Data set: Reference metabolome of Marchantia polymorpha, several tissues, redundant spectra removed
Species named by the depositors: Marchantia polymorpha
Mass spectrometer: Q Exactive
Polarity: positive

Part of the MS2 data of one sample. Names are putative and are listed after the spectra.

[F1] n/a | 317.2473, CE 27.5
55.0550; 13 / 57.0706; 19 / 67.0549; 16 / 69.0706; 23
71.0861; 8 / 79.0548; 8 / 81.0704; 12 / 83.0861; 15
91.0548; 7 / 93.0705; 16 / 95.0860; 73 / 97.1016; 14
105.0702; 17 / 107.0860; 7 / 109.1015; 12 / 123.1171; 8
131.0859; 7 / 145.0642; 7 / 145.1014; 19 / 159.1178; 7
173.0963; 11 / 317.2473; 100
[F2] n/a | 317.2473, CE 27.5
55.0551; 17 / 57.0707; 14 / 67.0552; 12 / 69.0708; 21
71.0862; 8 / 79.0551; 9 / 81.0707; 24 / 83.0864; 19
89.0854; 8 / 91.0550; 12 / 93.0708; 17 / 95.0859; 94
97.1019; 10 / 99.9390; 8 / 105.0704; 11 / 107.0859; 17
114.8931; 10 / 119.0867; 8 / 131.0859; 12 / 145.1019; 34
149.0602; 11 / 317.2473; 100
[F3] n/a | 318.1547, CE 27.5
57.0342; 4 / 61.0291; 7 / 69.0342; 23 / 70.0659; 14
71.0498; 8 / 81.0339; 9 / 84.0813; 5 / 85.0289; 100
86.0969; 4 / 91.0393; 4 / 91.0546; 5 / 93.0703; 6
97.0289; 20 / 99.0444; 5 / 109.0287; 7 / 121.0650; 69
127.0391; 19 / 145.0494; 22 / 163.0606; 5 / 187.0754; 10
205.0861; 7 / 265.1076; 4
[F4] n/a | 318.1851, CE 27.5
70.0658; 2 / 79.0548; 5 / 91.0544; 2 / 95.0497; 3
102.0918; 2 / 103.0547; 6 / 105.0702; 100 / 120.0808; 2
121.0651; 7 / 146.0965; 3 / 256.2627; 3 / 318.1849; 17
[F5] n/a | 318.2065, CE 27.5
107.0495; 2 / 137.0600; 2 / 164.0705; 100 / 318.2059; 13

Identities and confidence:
F1 (317.2473): Composition C21H33O2+; not identified further. (p = 0.99).
Chance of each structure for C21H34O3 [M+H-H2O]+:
CC(C)C(C)CCC(C)C1CCC2C3=CC(=O)OC3(O)CCC21C, p=13%
not listed, p=87%
Peaks:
55.0550 C4H7+
57.0706 C4H9+
67.0549 C5H7+
69.0706 C5H9+
71.0861 C5H11+
79.0548 C6H7+
81.0704 C6H9+
83.0861 C6H11+
91.0548 C7H7+
93.0705 C7H9+
95.0860 C7H11+
97.1016 C7H13+
105.0702 C8H9+
107.0860 C8H11+
109.1015 C8H13+
123.1171 C9H15+
131.0859 C10H11+
145.0642 C10H9O+
145.1014 C11H13+
159.1178 C12H15+
173.0963 C12H13O+
317.2473 precursor
F2 (317.2473): Composition C21H33O2+; not identified further.
Chance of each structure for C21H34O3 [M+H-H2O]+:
CC(C)C(C)CCC(C)C1CCC2C3=CC(=O)OC3(O)CCC21C, p=13%
not listed, p=87%
Peaks:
55.0551 C4H7+
57.0707 C4H9+
67.0552 C5H7+
69.0708 C5H9+
71.0862 C5H11+
79.0551 C6H7+
81.0707 C6H9+
83.0864 C6H11+
91.0550 C7H7+
93.0708 C7H9+
95.0859 C7H11+
97.1019 C7H13+
105.0704 C8H9+
107.0859 C8H11+
119.0867 C9H11+
131.0859 C10H11+
145.1019 C11H13+
149.0602 C9H9O2+
317.2473 precursor
F3 (318.1547): Composition C14H24NO7+; not identified further. Likely class: Organooxygen compounds.
Peaks:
61.0291 C2H5O2+
69.0342 C4H5O+
71.0498 C4H7O+
81.0339 C5H5O+
85.0289 C4H5O2+
91.0546 C7H7+
93.0703 C7H9+
97.0289 C5H5O2+
99.0444 C5H7O2+
109.0287 C6H5O2+
121.0650 C8H9O+
127.0391 C6H7O3+
145.0494 C6H9O4+
163.0606 C6H11O5+
187.0754 C12H11O2+
205.0861 C12H13O3+
F4 (318.1851): Best ion formula, uncertain: C22H24NO+.
Peaks:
79.0548 C6H7+
103.0547 C8H7+
105.0702 C8H9+
121.0651 C8H9O+
318.1849 precursor
F5 (318.2065): Best ion formula, uncertain: C19H28NO3+.
Peaks:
164.0705 C9H10NO2+
318.2059 precursor
